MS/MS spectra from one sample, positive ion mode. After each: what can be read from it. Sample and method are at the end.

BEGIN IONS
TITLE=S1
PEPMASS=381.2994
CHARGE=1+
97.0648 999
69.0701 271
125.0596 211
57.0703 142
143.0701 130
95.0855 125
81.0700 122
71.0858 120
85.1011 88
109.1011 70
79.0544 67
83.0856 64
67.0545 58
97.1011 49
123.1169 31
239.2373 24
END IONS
The ion is C23H41O4+. Confidence 0.99. Eluted at 8.4 min.
Peak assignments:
  57.0703 C4H9+
  67.0545 C5H7+
  69.0701 C5H9+
  71.0858 C5H11+
  79.0544 C6H7+
  81.0700 C6H9+
  83.0856 C6H11+
  85.1011 C6H13+
  95.0855 C7H11+
  97.0648 C6H9O+
  97.1011 C7H13+
  109.1011 C8H13+
  125.0596 C7H9O2+
  143.0701 C7H11O3+

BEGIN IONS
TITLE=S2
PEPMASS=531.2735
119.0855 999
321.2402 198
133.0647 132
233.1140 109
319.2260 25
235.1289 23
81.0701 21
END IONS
Unknown. Eluted at 8.0 min.

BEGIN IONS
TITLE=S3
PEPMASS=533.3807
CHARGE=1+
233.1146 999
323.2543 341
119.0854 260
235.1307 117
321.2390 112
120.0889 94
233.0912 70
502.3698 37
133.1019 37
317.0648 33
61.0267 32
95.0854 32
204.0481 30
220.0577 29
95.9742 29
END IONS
No annotation. Eluted at 8.0 min.

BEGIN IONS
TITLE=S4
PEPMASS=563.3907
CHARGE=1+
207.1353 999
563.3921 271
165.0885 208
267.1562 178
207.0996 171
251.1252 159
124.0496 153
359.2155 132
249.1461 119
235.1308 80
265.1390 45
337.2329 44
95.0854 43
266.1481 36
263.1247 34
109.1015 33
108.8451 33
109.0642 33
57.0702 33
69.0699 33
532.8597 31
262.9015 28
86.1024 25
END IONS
No annotation. Eluted at 8.3 min.

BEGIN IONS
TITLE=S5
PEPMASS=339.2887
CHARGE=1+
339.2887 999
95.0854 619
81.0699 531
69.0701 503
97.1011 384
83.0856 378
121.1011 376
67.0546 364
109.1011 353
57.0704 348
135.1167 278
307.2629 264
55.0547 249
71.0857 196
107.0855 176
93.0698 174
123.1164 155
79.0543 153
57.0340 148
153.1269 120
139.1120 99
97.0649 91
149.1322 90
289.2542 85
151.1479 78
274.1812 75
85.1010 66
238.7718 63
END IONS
The ion is C21H39O3+. Likely class: Glycerolipids. Confidence 1.00. Eluted at 8.5 min.
Peak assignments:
  55.0547 C4H7+
  57.0340 C3H5O+
  57.0704 C4H9+
  67.0546 C5H7+
  69.0701 C5H9+
  71.0857 C5H11+
  79.0543 C6H7+
  81.0699 C6H9+
  83.0856 C6H11+
  85.1010 C6H13+
  93.0698 C7H9+
  95.0854 C7H11+
  97.0649 C6H9O+
  97.1011 C7H13+
  107.0855 C8H11+
  109.1011 C8H13+
  121.1011 C9H13+
  123.1164 C9H15+
  135.1167 C10H15+
  139.1120 C9H15O+
  149.1322 C11H17+
  151.1479 C11H19+
  153.1269 C10H17O+
  307.2629 C20H35O2+
  339.2887 C21H39O3+ precursor

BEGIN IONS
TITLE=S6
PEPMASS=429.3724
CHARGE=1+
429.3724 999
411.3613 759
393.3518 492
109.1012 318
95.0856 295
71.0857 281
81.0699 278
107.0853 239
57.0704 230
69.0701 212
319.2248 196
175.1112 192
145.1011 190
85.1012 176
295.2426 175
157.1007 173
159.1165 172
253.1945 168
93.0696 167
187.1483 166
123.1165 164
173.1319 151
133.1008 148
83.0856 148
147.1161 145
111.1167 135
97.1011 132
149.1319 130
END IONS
C29H49O2+; most likely C29H48O2 as [M+H]+. No structure assigned. Likely class: Steroids and steroid derivatives. Confidence 0.76. Eluted at 8.2 min.
Peak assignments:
  57.0704 C4H9+
  69.0701 C5H9+
  71.0857 C5H11+
  81.0699 C6H9+
  83.0856 C6H11+
  85.1012 C6H13+
  93.0696 C7H9+
  95.0856 C7H11+
  97.1011 C7H13+
  107.0853 C8H11+
  109.1012 C8H13+
  111.1167 C8H15+
  123.1165 C9H15+
  133.1008 C10H13+
  145.1011 C11H13+
  147.1161 C11H15+
  149.1319 C11H17+
  157.1007 C12H13+
  159.1165 C12H15+
  173.1319 C13H17+
  175.1112 C12H15O+
  187.1483 C14H19+
  393.3518 C29H45+
  411.3613 C29H47O+
  429.3724 C29H49O2+ precursor
Candidates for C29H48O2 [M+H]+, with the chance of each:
  Stigmastane-3,6-dione, CCC(CCC(C)C1CCC2C3CC(=O)C4CC(=O)CCC4(C)C3CCC12C)C(C)C (0.10)
  CCC(CCC(C)C1CCC2C3C(=O)C=C4CC(O)CCC4(C)C3CCC12C)C(C)C (0.08)
  something else (0.82)

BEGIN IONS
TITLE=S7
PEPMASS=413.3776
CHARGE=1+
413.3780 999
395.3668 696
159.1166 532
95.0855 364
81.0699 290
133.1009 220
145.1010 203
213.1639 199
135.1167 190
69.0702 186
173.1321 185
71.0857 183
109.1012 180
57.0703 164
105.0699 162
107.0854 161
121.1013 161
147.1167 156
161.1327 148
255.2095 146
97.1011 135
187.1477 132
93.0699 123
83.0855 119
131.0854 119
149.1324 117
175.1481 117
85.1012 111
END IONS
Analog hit: 7alpha-Hydroxycholesterol | CC(C)CCCC(C)C1CCC2C3C(O)C=C4CC(O)CCC4(C)C3CCC12C | [M+H-H2O]+ | delta +28.0313 | +C2H4. 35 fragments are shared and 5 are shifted. That gives C29H49O+. Eluted at 8.6 min.
Peak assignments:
  57.0703 C4H9+
  69.0702 C5H9+
  71.0857 C5H11+
  81.0699 C6H9+
  83.0855 C6H11+
  85.1012 C6H13+
  93.0699 C7H9+
  95.0855 C7H11+
  97.1011 C7H13+
  105.0699 C8H9+
  107.0854 C8H11+
  109.1012 C8H13+
  121.1013 C9H13+
  131.0854 C10H11+
  133.1009 C10H13+
  135.1167 C10H15+
  145.1010 C11H13+
  147.1167 C11H15+
  149.1324 C11H17+
  159.1166 C12H15+
  161.1327 C12H17+
  173.1321 C13H17+
  175.1481 C13H19+
  187.1477 C14H19+
  213.1639 C16H21+
  255.2095 C19H27+
  395.3668 C29H47+
  413.3780 C29H49O+ precursor

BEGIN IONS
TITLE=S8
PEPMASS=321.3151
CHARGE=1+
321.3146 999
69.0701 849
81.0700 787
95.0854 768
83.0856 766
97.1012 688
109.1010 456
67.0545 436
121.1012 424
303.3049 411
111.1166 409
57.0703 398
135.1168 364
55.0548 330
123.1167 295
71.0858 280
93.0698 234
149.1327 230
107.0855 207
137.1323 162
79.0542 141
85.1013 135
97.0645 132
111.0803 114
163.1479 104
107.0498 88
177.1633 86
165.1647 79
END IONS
The ion is C22H41O+. Likely class: Fatty Acyls. Confidence 1.00. Eluted at 8.2 min.
Peak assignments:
  55.0548 C4H7+
  57.0703 C4H9+
  67.0545 C5H7+
  69.0701 C5H9+
  71.0858 C5H11+
  79.0542 C6H7+
  81.0700 C6H9+
  83.0856 C6H11+
  85.1013 C6H13+
  93.0698 C7H9+
  95.0854 C7H11+
  97.0645 C6H9O+
  97.1012 C7H13+
  107.0855 C8H11+
  109.1010 C8H13+
  111.0803 C7H11O+
  111.1166 C8H15+
  121.1012 C9H13+
  123.1167 C9H15+
  135.1168 C10H15+
  137.1323 C10H17+
  149.1327 C11H17+
  163.1479 C12H19+
  177.1633 C13H21+
  303.3049 C22H39+
  321.3146 C22H41O+ precursor

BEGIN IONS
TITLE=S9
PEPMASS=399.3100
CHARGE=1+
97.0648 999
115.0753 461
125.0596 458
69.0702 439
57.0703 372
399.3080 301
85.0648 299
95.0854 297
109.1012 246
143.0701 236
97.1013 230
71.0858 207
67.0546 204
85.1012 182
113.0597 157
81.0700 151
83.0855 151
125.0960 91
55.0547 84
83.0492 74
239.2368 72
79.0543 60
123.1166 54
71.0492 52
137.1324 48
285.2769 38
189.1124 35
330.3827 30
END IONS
Best ion formula, uncertain: C23H43O5+. Confidence 0.74. Eluted at 8.2 min.
Peak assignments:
  55.0547 C4H7+
  57.0703 C4H9+
  67.0546 C5H7+
  69.0702 C5H9+
  71.0492 C4H7O+
  71.0858 C5H11+
  79.0543 C6H7+
  81.0700 C6H9+
  83.0492 C5H7O+
  83.0855 C6H11+
  85.0648 C5H9O+
  85.1012 C6H13+
  95.0854 C7H11+
  97.0648 C6H9O+
  97.1013 C7H13+
  109.1012 C8H13+
  113.0597 C6H9O2+
  115.0753 C6H11O2+
  123.1166 C9H15+
  125.0596 C7H9O2+
  137.1324 C10H17+
  143.0701 C7H11O3+
  239.2368 C16H31O+
  399.3080 C23H43O5+ precursor

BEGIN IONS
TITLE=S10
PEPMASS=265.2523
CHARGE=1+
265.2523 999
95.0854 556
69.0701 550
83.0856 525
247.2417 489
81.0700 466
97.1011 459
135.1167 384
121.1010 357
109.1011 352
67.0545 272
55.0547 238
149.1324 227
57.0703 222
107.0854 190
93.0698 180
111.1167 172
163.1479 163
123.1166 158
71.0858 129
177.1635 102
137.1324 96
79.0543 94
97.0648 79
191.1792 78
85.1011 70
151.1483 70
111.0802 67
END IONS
Lipid FA 18:1 (C18H34O2, [M+H-H2O]+), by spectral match. The chain is known only by its carbons and double bonds. Compound class: fatty acid. Eluted at 8.4 min.
Peak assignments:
  55.0547 C4H7+
  57.0703 C4H9+
  67.0545 C5H7+
  69.0701 C5H9+
  71.0858 C5H11+
  79.0543 C6H7+
  81.0700 C6H9+
  83.0856 C6H11+
  85.1011 C6H13+
  93.0698 C7H9+
  95.0854 C7H11+
  97.0648 C6H9O+
  97.1011 C7H13+
  107.0854 C8H11+
  109.1011 C8H13+
  111.0802 C7H11O+
  111.1167 C8H15+
  121.1010 C9H13+
  123.1166 C9H15+
  135.1167 C10H15+
  137.1324 C10H17+
  149.1324 C11H17+
  151.1483 C11H19+
  163.1479 C12H19+
  177.1635 C13H21+
  191.1792 C14H23+
  247.2417 C18H31+
  265.2523 C18H33O+ precursor

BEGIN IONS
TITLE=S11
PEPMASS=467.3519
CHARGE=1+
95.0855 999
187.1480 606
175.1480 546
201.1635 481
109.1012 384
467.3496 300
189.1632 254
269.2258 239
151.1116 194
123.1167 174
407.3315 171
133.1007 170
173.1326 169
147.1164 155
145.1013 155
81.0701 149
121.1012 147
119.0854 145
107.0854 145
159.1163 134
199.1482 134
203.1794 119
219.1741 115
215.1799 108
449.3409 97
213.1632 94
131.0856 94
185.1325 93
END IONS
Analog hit: methyl betulonate | C=C(C)C1CCC2(C(=O)OC)CCC3(C)C(CCC4C5(C)CCC(=O)C(C)(C)C5CCC43C)C12 | [M+H-H2O]+ | delta +15.9949 | +O. 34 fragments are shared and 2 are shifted. Ion formula C31H47O3+. Suggests an extra oxygen (hydroxylated or oxidized form). Treat the relationship as a lead only. Eluted at 8.6 min.
Peak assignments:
  81.0701 C6H9+
  95.0855 C7H11+
  107.0854 C8H11+
  109.1012 C8H13+
  119.0854 C9H11+
  121.1012 C9H13+
  123.1167 C9H15+
  131.0856 C10H11+
  133.1007 C10H13+
  145.1013 C11H13+
  147.1164 C11H15+
  151.1116 C10H15O+
  159.1163 C12H15+
  173.1326 C13H17+
  175.1480 C13H19+
  185.1325 C14H17+
  187.1480 C14H19+
  189.1632 C14H21+
  199.1482 C15H19+
  201.1635 C15H21+
  203.1794 C15H23+
  213.1632 C16H21+
  215.1799 C16H23+
  219.1741 C15H23O+
  407.3315 C29H43O+
  467.3496 C31H47O3+ precursor

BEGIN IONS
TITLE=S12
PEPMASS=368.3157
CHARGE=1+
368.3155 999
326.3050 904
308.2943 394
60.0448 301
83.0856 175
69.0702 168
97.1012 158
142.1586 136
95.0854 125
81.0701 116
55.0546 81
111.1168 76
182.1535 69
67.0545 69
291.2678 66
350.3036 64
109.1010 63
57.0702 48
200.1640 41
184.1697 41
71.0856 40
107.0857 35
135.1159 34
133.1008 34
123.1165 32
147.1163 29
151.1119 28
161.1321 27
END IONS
The ion is C22H42NO3+. Confidence 0.98. Eluted at 7.9 min.
Peak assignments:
  55.0546 C4H7+
  57.0702 C4H9+
  60.0448 C2H6NO+
  67.0545 C5H7+
  69.0702 C5H9+
  71.0856 C5H11+
  81.0701 C6H9+
  83.0856 C6H11+
  95.0854 C7H11+
  97.1012 C7H13+
  109.1010 C8H13+
  111.1168 C8H15+
  142.1586 C9H20N+
  182.1535 C11H20NO+
  184.1697 C11H22NO+
  200.1640 C11H22NO2+
  291.2678 C20H35O+
  308.2943 C20H38NO+
  326.3050 C20H40NO2+
  368.3155 C22H42NO3+ precursor

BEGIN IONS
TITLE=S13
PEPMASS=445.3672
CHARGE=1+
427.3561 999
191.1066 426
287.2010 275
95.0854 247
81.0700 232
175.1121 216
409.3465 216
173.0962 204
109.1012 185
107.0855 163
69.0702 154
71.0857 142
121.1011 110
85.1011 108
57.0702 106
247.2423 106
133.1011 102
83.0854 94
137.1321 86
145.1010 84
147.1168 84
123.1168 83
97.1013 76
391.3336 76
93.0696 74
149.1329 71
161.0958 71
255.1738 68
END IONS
C29H49O3+; most likely C29H48O3 as [M+H]+. No structure assigned. Likely class: Steroids and steroid derivatives. Confidence 0.95. Eluted at 8.2 min.
Peak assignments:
  57.0702 C4H9+
  69.0702 C5H9+
  71.0857 C5H11+
  81.0700 C6H9+
  83.0854 C6H11+
  85.1011 C6H13+
  93.0696 C7H9+
  95.0854 C7H11+
  97.1013 C7H13+
  107.0855 C8H11+
  109.1012 C8H13+
  121.1011 C9H13+
  123.1168 C9H15+
  133.1011 C10H13+
  137.1321 C10H17+
  145.1010 C11H13+
  147.1168 C11H15+
  149.1329 C11H17+
  161.0958 C11H13O+
  173.0962 C12H13O+
  175.1121 C12H15O+
  191.1066 C12H15O2+
  247.2423 C18H31+
  287.2010 C19H27O2+
  409.3465 C29H45O+
  427.3561 C29H47O2+

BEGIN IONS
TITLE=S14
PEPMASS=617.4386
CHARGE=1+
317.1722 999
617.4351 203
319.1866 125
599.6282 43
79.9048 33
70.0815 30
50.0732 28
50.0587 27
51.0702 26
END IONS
No annotation. Eluted at 8.5 min.

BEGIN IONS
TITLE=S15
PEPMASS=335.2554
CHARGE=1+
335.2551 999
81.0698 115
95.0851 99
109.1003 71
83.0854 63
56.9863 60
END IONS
C19H36NaO3+; most likely C19H36O3 as [M+Na]+. No structure assigned. Another ion of the same compound would help confirm this. Confidence 0.92. Eluted at 8.2 min.
Peak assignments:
  81.0698 C6H9+
  83.0854 C6H11+
  95.0851 C7H11+
  109.1003 C8H13+
  335.2551 C19H36NaO3+ precursor

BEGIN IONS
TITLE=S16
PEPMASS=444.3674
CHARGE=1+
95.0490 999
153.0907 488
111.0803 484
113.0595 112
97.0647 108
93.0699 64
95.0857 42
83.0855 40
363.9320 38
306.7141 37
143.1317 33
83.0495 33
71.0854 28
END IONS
Best ion formula, uncertain: C25H50NO5+. Another ion of the same compound would help confirm this. Confidence 0.68. Eluted at 8.5 min.
Peak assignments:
  83.0855 C6H11+
  93.0699 C7H9+
  95.0490 C6H7O+
  95.0857 C7H11+
  97.0647 C6H9O+
  111.0803 C7H11O+
  113.0595 C6H9O2+
  153.0907 C9H13O2+

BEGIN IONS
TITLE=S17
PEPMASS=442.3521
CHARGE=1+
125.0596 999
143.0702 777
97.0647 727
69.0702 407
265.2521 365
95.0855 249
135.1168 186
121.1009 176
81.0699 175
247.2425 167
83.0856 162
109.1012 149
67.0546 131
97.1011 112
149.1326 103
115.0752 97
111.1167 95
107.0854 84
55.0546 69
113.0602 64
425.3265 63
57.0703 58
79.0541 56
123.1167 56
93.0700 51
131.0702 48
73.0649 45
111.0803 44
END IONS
The ion is C25H48NO5+. Confidence 1.00. Eluted at 8.5 min.
Peak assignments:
  55.0546 C4H7+
  57.0703 C4H9+
  67.0546 C5H7+
  69.0702 C5H9+
  73.0649 C4H9O+
  79.0541 C6H7+
  81.0699 C6H9+
  83.0856 C6H11+
  93.0700 C7H9+
  95.0855 C7H11+
  97.0647 C6H9O+
  97.1011 C7H13+
  107.0854 C8H11+
  109.1012 C8H13+
  111.0803 C7H11O+
  111.1167 C8H15+
  113.0602 C6H9O2+
  115.0752 C6H11O2+
  121.1009 C9H13+
  123.1167 C9H15+
  125.0596 C7H9O2+
  131.0702 C6H11O3+
  135.1168 C10H15+
  143.0702 C7H11O3+
  149.1326 C11H17+
  247.2425 C18H31+
  265.2521 C18H33O+
  425.3265 C25H45O5+

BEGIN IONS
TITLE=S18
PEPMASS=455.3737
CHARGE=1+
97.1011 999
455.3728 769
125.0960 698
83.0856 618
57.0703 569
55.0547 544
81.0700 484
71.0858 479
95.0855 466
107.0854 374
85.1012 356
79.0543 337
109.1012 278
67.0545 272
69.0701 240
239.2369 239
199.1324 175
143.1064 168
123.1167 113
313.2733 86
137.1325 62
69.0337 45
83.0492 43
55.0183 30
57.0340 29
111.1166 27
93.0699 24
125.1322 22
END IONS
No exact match. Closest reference: Bis(2-ethylhexyl) nonanedioate, CCCCC(CC)COC(=O)CCCCCCCC(=O)OCC(CC)CCCC ([M+H]+ 413.3625), shifted by +42.0106 (+C2H2O). 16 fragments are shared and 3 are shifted. Formula C27H50O5, [M+H]+. The formula is firmer than the structure. Eluted at 8.5 min.
Peak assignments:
  55.0183 C3H3O+
  55.0547 C4H7+
  57.0703 C4H9+
  67.0545 C5H7+
  69.0337 C4H5O+
  69.0701 C5H9+
  71.0858 C5H11+
  79.0543 C6H7+
  81.0700 C6H9+
  83.0492 C5H7O+
  83.0856 C6H11+
  93.0699 C7H9+
  97.1011 C7H13+
  107.0854 C8H11+
  143.1064 C8H15O2+
  455.3728 C27H51O5+ precursor

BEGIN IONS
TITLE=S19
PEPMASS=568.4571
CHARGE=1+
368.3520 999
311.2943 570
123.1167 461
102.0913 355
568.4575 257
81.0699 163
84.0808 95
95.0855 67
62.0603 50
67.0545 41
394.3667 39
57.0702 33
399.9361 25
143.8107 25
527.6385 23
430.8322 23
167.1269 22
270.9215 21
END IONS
The ion is C33H62NO6+. Likely class: Fatty Acyls. Confidence 0.99. Eluted at 8.1 min.
Peak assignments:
  62.0603 C2H8NO+
  67.0545 C5H7+
  81.0699 C6H9+
  84.0808 C5H10N+
  95.0855 C7H11+
  102.0913 C5H12NO+
  123.1167 C9H15+
  311.2943 C20H39O2+
  368.3520 C23H46NO2+
  568.4575 C33H62NO6+ precursor

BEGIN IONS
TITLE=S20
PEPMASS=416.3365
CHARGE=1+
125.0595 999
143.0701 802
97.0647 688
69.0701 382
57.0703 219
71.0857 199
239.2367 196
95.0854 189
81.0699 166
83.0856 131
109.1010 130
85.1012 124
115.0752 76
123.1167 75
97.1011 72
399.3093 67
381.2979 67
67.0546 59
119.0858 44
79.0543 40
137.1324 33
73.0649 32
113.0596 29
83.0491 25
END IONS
The ion is C23H46NO5+. Likely class: Fatty Acyls. Confidence 1.00. Eluted at 8.4 min.
Peak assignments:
  57.0703 C4H9+
  67.0546 C5H7+
  69.0701 C5H9+
  71.0857 C5H11+
  79.0543 C6H7+
  81.0699 C6H9+
  83.0856 C6H11+
  85.1012 C6H13+
  95.0854 C7H11+
  97.0647 C6H9O+
  97.1011 C7H13+
  109.1010 C8H13+
  115.0752 C6H11O2+
  119.0858 C9H11+
  123.1167 C9H15+
  125.0595 C7H9O2+
  143.0701 C7H11O3+
  239.2367 C16H31O+
  399.3093 C23H43O5+

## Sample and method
Source given for the study: environmental samples
Mass spectrometer: Q Exactive
Study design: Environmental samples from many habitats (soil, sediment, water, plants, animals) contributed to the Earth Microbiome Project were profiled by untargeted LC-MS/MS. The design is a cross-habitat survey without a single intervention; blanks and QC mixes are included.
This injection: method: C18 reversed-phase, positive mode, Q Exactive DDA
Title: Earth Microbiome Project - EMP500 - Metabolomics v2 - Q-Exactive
